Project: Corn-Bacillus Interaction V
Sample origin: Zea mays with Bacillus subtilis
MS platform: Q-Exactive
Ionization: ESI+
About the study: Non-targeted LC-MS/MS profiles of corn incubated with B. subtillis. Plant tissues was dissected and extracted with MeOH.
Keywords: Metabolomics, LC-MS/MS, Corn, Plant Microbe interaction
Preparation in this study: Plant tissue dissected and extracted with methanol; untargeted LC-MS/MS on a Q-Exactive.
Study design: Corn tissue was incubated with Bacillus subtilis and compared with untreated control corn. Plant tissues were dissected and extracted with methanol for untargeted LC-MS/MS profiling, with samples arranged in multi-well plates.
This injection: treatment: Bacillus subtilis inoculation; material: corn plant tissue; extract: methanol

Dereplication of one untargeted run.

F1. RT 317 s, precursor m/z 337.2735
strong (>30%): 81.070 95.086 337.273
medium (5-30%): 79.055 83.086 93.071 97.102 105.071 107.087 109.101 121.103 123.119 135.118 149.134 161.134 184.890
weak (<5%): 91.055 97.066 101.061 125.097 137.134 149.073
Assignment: Ion formula C21H37O3+; adduct and structure open. Possibly formed in the source. (p = 1.00).
Peak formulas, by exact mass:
- 79.055 C6H7+
- 81.070 C6H9+
- 83.086 C6H11+
- 91.055 C7H7+
- 93.071 C7H9+
- 95.086 C7H11+
- 97.066 C6H9O+
- 101.061 C5H9O2+
- 105.071 C8H9+
- 109.101 C8H13+
- 337.273 C21H37O3+ precursor

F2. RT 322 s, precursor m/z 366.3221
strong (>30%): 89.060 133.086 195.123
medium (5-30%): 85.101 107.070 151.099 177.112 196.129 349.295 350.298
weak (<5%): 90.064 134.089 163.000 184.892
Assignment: Ion C19H44NO5+, likely [M+NH4]+ of C19H40O5; structure open. (p = 0.99).
Structure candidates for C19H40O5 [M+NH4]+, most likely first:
- 2-[2-[2-(2-undecoxyethoxy)ethoxy]ethoxy]ethanol, CCCCCCCCCCCOCCOCCOCCOCCO, p=0.49
- not listed, p=0.51
Peak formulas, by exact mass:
- 85.101 C6H13+
- 107.070 C4H11O3+
- 195.123 C8H19O5+
- 349.295 C19H41O5+

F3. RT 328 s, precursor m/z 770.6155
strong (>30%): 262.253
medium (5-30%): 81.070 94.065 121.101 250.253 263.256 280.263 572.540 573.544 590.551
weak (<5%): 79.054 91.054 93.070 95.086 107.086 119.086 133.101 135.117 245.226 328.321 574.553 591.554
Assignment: Ion C44H84NO9+, likely [M+H]+ of C44H83NO9; structure open. Class: Sphingolipids. (p = 0.98).
Peak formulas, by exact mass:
- 81.070 C6H9+
- 93.070 C7H9+
- 94.065 C6H8N+
- 95.086 C7H11+
- 121.101 C9H13+
- 245.226 C18H29+
- 250.253 C17H32N+
- 262.253 C18H32N+
- 280.263 C18H34NO+
- 572.540 C38H70NO2+
- 574.553 C38H72NO2+
- 590.551 C38H72NO3+

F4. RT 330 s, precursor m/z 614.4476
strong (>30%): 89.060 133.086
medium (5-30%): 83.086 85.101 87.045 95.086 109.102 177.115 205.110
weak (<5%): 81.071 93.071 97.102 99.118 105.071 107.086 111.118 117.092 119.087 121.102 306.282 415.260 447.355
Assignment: Ion C30H64NO11+, likely [M+NH4]+ of C30H60O11; structure open. (p = 0.92).
Structure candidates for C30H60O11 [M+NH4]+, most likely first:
- CCCCCCCCCCCOCCOCCOCCOCCOCCOCCOCCOCCOCCC(=O)O (in silico), p=0.11
- CCCCCCCCCCCC(=O)OCCOCCOCCOCCOCCOCCOCCOCCOCCO, p=0.06
- CCCCCCCCCCCOCCOCCOCCOCCOCCOCCOCCOCCOCC(=O)OC (in silico), p=0.06
- not listed, p=0.77
Peak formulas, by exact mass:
- 81.071 C6H9+
- 83.086 C6H11+
- 85.101 C6H13+
- 87.045 C4H7O2+
- 89.060 C4H9O2+
- 95.086 C7H11+
- 97.102 C7H13+
- 105.071 C8H9+
- 107.086 C8H11+
- 109.102 C8H13+
- 111.118 C8H15+
- 117.092 C6H13O2+
- 133.086 C6H13O3+
- 177.115 C11H15NO+•

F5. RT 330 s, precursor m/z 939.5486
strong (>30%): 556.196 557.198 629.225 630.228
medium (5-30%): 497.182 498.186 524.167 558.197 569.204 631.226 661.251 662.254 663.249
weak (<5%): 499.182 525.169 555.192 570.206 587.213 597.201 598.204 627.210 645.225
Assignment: Unassigned.

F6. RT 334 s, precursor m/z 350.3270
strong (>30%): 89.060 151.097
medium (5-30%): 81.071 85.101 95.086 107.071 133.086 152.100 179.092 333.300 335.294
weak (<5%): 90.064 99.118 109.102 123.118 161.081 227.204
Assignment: Ion C19H44NO4+, likely [M+NH4]+ of C19H40O4; structure open. (p = 0.92).
Structure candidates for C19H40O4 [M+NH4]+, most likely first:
- 2-[2-(2-tridecoxyethoxy)ethoxy]ethanol, CCCCCCCCCCCCCOCCOCCOCCO, p=0.50
- 2-[2-(2-tridecan-2-yloxyethoxy)ethoxy]ethanol, CCCCCCCCCCCC(C)OCCOCCOCCO, p=0.09
- not listed, p=0.41
Peak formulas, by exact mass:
- 81.071 C6H9+
- 85.101 C6H13+
- 95.086 C7H11+
- 107.071 C4H11O3+
- 151.097 C6H15O4+
- 333.300 C19H41O4+

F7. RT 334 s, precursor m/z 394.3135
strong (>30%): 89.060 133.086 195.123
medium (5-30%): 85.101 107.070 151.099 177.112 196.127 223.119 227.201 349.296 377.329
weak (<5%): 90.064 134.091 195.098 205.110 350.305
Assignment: Ion C20H44NO6+, likely [M+NH4]+ of C20H40O6; structure open. (p = 0.92).
Structure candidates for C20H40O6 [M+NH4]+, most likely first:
- CCCCCCCCCCCOCCOCCOCCOCCOC=O (in silico), p=0.11
- CCCCCCCCC=COCCOCCOCCOCCOCCO (in silico), p=0.03
- not listed, p=0.86
Peak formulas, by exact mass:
- 85.101 C6H13+
- 89.060 C4H9O2+
- 107.070 C4H11O3+
- 133.086 C6H13O3+
- 177.112 C8H17O4+
- 195.123 C8H19O5+
- 223.119 C9H19O6+
- 349.296 C19H41O5+

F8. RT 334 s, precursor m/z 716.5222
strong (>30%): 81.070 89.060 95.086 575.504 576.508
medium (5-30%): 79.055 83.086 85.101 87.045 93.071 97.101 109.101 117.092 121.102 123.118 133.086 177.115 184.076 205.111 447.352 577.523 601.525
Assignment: Ion formula C39H75NO8P+; adduct and structure open. (p = 0.99).
Peak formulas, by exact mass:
- 79.055 C6H7+
- 81.070 C6H9+
- 83.086 C6H11+
- 85.101 C6H13+
- 87.045 C4H7O2+
- 93.071 C7H9+
- 95.086 C7H11+
- 97.101 C7H13+
- 109.101 C8H13+
- 184.076 C12H10NO+
- 575.504 C37H67O4+
- 577.523 C37H69O4+

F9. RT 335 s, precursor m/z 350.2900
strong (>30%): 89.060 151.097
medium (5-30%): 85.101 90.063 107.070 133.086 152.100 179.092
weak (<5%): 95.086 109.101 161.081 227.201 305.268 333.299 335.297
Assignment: Ion C18H40NO5+, likely [M+NH4]+ of C18H36O5; structure open. (p = 0.97).
Structure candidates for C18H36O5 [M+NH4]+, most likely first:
- CCCCCCCCCCCOCCOCCOCCOC=O (in silico), p=0.15
- not listed, p=0.85
Peak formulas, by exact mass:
- 85.101 C6H13+
- 107.070 C4H11O3+
- 151.097 C6H15O4+
- 179.092 C7H15O5+

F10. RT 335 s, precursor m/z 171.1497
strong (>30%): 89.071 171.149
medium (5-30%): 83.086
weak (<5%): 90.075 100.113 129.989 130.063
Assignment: Ion C9H19N2O+, likely [M+H]+ of C9H18N2O; structure open. (p = 0.93).
Structure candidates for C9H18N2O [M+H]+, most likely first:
- 2-amino-N-cyclohexylpropanamide, CC(N)C(=O)NC1CCCCC1, p=0.08
- 2-(methylamino)-N-(1-methylcyclopentyl)acetamide, CNCC(=O)NC1(C)CCCC1, p=0.04
- 1-Cyclohexyl-3-ethylurea, CCNC(=O)NC1CCCCC1, p=0.04
- not listed, p=0.84
Peak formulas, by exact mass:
- 83.086 C6H11+
- 89.071 C3H9N2O+
- 171.149 C9H19N2O+ precursor

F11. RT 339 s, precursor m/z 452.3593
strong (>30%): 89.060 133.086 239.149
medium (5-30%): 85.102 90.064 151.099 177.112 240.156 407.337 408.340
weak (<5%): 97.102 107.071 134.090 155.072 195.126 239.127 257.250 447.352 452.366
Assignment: Ion C23H50NO7+, likely [M+NH4]+ of C23H46O7; structure open. (p = 0.93).
Structure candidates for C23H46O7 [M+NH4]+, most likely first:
- C=CCCCCCCCCCOCCOCCOCCOCCOCCOCCO, p=0.08
- CCCCCCCCCCCCOCCOCCOCCOCCOCCOC=O (in silico), p=0.08
- not listed, p=0.84
Peak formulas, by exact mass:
- 85.102 C6H13+
- 89.060 C4H9O2+
- 133.086 C6H13O3+
- 177.112 C8H17O4+
- 239.149 C10H23O6+
- 407.337 C22H47O6+

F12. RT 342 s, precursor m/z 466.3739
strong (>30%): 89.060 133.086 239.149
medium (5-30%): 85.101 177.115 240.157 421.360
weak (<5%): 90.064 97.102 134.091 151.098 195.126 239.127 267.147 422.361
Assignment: Ion C24H52NO7+, likely [M+NH4]+ of C24H48O7; structure open. (p = 0.96).
Peak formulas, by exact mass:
- 85.101 C6H13+
- 239.149 C10H23O6+

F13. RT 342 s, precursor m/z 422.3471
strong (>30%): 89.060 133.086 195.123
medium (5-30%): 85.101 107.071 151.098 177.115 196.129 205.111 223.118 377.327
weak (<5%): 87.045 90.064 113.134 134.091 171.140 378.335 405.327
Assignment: Ion C22H48NO6+, likely [M+NH4]+ of C22H44O6; structure open. Class: Carboxylic acids and derivatives. (p = 0.94).
Structure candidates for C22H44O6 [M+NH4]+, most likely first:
- CCCCCCCCCCCCCOCCOCCOCCOCCOC=O (in silico), p=0.12
- not listed, p=0.88
Peak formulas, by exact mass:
- 85.101 C6H13+
- 107.071 C4H11O3+
- 195.123 C8H19O5+
- 223.118 C9H19O6+
- 377.327 C21H45O5+

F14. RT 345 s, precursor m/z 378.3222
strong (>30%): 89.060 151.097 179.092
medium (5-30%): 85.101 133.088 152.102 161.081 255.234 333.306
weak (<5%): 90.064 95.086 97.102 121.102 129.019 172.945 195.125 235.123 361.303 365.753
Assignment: Ion C20H44NO5+, likely [M+NH4]+ of C20H40O5; structure open. (p = 0.95).
Structure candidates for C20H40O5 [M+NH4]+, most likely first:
- CCCCCCCCCCCCCOCCOCCOCCOC=O (in silico), p=0.18
- not listed, p=0.82
Peak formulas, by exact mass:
- 85.101 C6H13+
- 151.097 C6H15O4+
- 161.081 C7H13O4+
- 179.092 C7H15O5+

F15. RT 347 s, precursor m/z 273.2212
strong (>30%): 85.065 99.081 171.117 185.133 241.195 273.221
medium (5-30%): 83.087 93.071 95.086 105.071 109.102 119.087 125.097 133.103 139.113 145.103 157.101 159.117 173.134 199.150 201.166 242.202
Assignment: Ion formula C19H29O+; adduct and structure open. (p = 0.99).
Peak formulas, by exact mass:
- 83.087 C6H11+
- 85.065 C5H9O+
- 93.071 C7H9+
- 95.086 C7H11+
- 99.081 C6H11O+
- 105.071 C8H9+
- 109.102 C8H13+
- 119.087 C9H11+
- 157.101 C12H13+
- 159.117 C12H15+
- 171.117 C13H15+
- 185.133 C14H17+
- 241.195 C18H25+
- 242.202 C18H26+•
- 273.221 C19H29O+ precursor

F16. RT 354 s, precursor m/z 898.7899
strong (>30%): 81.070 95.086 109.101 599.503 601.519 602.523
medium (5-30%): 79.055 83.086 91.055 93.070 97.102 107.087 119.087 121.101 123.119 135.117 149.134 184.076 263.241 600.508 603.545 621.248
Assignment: Ion formula C57H104NO6+; adduct and structure open. (p = 0.97).
Peak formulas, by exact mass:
- 79.055 C6H7+
- 81.070 C6H9+
- 83.086 C6H11+
- 91.055 C7H7+
- 93.070 C7H9+
- 95.086 C7H11+
- 107.087 C8H11+
- 109.101 C8H13+
- 121.101 C9H13+
- 135.117 C10H15+
- 184.076 C12H10NO+
- 599.503 C39H67O4+
- 600.508 C39H68O4+•
- 601.519 C39H69O4+

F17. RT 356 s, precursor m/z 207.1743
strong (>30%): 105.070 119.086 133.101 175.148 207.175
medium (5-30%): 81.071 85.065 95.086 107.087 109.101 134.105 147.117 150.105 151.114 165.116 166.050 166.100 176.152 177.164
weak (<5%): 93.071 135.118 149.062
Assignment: Ion formula C14H23O+; adduct and structure open. (p = 0.99).
Peak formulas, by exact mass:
- 81.071 C6H9+
- 85.065 C5H9O+
- 95.086 C7H11+
- 105.070 C8H9+
- 107.087 C8H11+
- 109.101 C8H13+
- 119.086 C9H11+
- 133.101 C10H13+
- 147.117 C11H15+
- 175.148 C13H19+
- 177.164 C13H21+
- 207.175 C14H23O+ precursor

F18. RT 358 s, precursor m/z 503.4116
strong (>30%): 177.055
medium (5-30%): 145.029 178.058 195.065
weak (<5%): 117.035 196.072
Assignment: Ion formula C32H55O4+; adduct and structure open. (p = 0.96).
Peak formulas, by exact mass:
- 145.029 C9H5O2+
- 177.055 C10H9O3+
- 195.065 C10H11O4+

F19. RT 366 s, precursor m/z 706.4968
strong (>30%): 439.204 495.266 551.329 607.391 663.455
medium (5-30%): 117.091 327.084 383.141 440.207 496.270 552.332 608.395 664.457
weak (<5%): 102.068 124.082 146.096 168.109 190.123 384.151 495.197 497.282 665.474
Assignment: No confident match or formula.

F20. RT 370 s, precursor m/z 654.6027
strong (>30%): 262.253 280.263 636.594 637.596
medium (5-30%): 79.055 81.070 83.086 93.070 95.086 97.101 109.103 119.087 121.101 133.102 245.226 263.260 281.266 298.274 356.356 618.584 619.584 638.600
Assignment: Ion formula C40H80NO5+; adduct and structure open. (p = 0.99).
Peak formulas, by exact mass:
- 79.055 C6H7+
- 81.070 C6H9+
- 83.086 C6H11+
- 93.070 C7H9+
- 95.086 C7H11+
- 97.101 C7H13+
- 121.101 C9H13+
- 133.102 C10H13+
- 245.226 C18H29+
- 262.253 C18H32N+
- 280.263 C18H34NO+
- 298.274 C18H36NO2+
- 618.584 C40H76NO3+
- 636.594 C40H78NO4+

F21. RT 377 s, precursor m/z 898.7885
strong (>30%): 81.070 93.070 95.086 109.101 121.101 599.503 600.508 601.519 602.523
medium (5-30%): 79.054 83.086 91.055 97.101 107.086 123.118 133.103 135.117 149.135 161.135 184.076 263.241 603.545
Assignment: Level 3: TG 54:5 | C57H100O6 | [M+NH4]+. Only the total of carbons and double bonds is known.
Peak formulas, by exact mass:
- 79.054 C6H7+
- 81.070 C6H9+
- 83.086 C6H11+
- 91.055 C7H7+
- 93.070 C7H9+
- 95.086 C7H11+
- 97.101 C7H13+
- 107.086 C8H11+
- 109.101 C8H13+
- 121.101 C9H13+
- 135.117 C10H15+
- 599.503 C39H67O4+
- 601.519 C39H69O4+

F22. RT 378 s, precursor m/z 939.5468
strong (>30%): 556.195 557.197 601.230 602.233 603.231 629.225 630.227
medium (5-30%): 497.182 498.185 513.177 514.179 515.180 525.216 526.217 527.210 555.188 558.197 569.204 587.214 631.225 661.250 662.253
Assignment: Not annotated.

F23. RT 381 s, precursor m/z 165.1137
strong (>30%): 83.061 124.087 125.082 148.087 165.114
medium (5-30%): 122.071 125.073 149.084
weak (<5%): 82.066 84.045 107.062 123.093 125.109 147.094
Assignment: Ion formula C8H13N4+; adduct and structure open. (p = 1.00).
Peak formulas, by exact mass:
- 83.061 C4H7N2+
- 122.071 C6H8N3+
- 124.087 C6H10N3+
- 125.082 C5H9N4+
- 148.087 C8H10N3+
- 165.114 C8H13N4+ precursor

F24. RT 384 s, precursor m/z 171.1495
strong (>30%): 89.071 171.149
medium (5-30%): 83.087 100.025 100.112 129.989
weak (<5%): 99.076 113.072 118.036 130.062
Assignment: Ion C9H19N2O+, likely [M+H]+ of C9H18N2O; structure open. (p = 0.95).
Structure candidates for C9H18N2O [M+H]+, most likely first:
- 1-Cyclohexyl-3-ethylurea, CCNC(=O)NC1CCCCC1, p=0.23
- 2-amino-N-cyclohexylpropanamide, CC(N)C(=O)NC1CCCCC1, p=0.07
- not listed, p=0.70
Peak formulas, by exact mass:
- 83.087 C6H11+
- 89.071 C3H9N2O+
- 100.112 C6H14N+
- 171.149 C9H19N2O+ precursor

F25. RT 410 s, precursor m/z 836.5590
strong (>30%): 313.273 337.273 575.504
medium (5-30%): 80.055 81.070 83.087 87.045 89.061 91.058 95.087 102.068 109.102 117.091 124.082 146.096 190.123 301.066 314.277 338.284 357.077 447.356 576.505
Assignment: [M+NH4]+ of SQDG 16:0_18:2, C43H78O12S (rule-based lipid annotation). Chain lengths come from the fragments; sn-positions and double-bond positions are open.
Peak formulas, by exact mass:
- 81.070 C6H9+
- 87.045 C4H7O2+
- 91.058 C4H11S+
- 95.087 C7H11+
- 117.091 C6H13O2+
- 146.096 C10H12N+
- 190.123 C12H16NO+
- 313.273 C19H37O3+
- 337.273 C21H37O3+
- 338.284 C24H36N+
- 575.504 C37H67O4+

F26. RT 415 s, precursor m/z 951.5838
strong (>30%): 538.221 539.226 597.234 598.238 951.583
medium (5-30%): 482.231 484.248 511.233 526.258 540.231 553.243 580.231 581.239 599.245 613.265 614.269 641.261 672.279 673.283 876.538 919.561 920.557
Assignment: Unassigned.

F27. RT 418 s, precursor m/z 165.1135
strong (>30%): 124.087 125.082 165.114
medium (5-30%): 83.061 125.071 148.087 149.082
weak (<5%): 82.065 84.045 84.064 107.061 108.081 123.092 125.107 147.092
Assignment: Ion formula C8H13N4+; adduct and structure open. (p = 1.00).
Peak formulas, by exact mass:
- 83.061 C4H7N2+
- 124.087 C6H10N3+
- 125.082 C5H9N4+
- 148.087 C8H10N3+
- 149.082 C7H9N4+
- 165.114 C8H13N4+ precursor
